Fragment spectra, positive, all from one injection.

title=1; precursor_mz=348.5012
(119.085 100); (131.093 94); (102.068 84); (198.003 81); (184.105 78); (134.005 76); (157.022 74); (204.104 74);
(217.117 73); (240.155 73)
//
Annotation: Unknown. tR 9.0 min.

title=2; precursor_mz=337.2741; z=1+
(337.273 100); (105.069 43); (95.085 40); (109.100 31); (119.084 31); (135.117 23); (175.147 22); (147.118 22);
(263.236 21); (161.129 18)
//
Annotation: Ion formula probably C21H37O3+. tR 10.1 min.
Peaks:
  95.085 = C7H11+
  105.069 = C8H9+
  109.100 = C8H13+
  119.084 = C9H11+
  135.117 = C10H15+
  147.118 = C11H15+
  175.147 = C13H19+
  263.236 = C18H31O+
  337.273 = precursor

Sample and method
Source: Mus musculus
Instrument: maXis
Preparation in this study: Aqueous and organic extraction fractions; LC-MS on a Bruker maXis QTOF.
Run details: extract: aqueous
Dataset: Mouse dataset
Accession: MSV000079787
